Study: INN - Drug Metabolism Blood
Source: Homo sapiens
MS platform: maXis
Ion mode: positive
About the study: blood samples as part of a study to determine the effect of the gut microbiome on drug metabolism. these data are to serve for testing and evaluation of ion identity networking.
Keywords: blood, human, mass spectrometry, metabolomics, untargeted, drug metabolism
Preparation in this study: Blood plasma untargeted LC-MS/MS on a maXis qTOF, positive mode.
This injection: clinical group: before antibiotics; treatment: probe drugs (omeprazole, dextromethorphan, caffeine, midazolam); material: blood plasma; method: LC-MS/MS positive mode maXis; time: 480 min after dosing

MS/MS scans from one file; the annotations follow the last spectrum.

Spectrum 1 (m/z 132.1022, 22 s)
86.0586 15
86.0960 999 C5H12N+ loss of CH2O2
87.0996 15
102.0565 13
114.0574 10
132.1025 349 precursor
Spectrum 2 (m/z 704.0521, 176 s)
198.9713 65
199.0736 67
226.9601 82 C3FN2O9+
325.1163 65
333.2411 75
375.7810 77
412.9555 54
418.9239 52
515.1400 41
528.7687 52
531.1390 47
562.9586 47
580.9364 34
588.2395 80
592.0199 54
592.1263 45
608.4046 56
616.7610 37
622.5027 37
622.8159 39
623.8445 37
635.0143 73
641.0220 58
643.9420 41
644.0168 999
644.1537 39
645.0154 265 C16H16F3N2O22+ loss of C2H5NO
646.0233 95
649.5357 37
658.9213 71
661.1888 37
702.5087 110
Spectrum 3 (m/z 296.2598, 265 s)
79.0550 97 C6H7+
83.0475 97 C5H7O+
83.0844 137 C6H11+
84.0879 110
99.0763 140
109.1034 170
111.0790 110 C7H11O+
121.1021 354 C9H13+
123.1124 117
133.1025 90 C10H13+
135.1197 100
141.1271 391 C9H17O+
151.1494 147 C11H19+
153.0908 127 C9H13O2+
156.1446 130
159.1379 70 C9H19O2+
169.1655 87
179.1411 77 C12H19O+
183.1377 364 C11H19O2+
205.0220 114
210.9786 100
229.0076 127
230.8998 74
232.9363 94
239.1427 100
241.1346 130
243.2180 74
253.9182 97
254.2410 104
260.2219 130
261.2228 200 C18H29O+ loss of H2O + NH3
262.2230 110
270.1886 74
279.2326 999 C18H31O2+ loss of NH3
280.2211 80
296.2583 695 precursor
Spectrum 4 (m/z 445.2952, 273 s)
99.0459 31
108.0852 32
122.1031 29
129.0875 35
138.1049 36
157.1007 27
158.1020 28
160.1214 38
197.1342 26
199.0958 36
211.1482 32
223.1482 36
224.1520 26
244.0814 28
253.1935 367 C19H25+
254.1950 115
271.2056 999 C19H27O+
272.2119 248
285.2086 27
289.2133 26
291.9499 29
300.1861 30
303.2859 51
311.2019 26
315.9183 52
345.1827 42
388.8215 30
399.2945 68
400.2939 36
409.2688 51
411.2334 31
421.2594 27
421.7758 40
427.1972 30
427.2927 86
445.2957 827 precursor

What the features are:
1 (132.1022): Likely formula C6H13NO2 ([M+H]+, ion C6H14NO2+).
Structure candidates for C6H13NO2 [M+H]+, most likely first: 2-(propylamino)propanoic acid, CCCNC(C)C(=O)O 10% | Leucine, CC(C)CC(N)C(=O)O 9% | none of these 81%
2 (704.0521): C18H21F3N3O23+ fits the precursor and fragments; [M+H]+ of C18H20F3N3O23. Structure not assigned.
3 (296.2598): Composition C18H34NO2+; not identified further.
4 (445.2952): Likely formula C27H40O5 ([M+H]+, ion C27H41O5+).
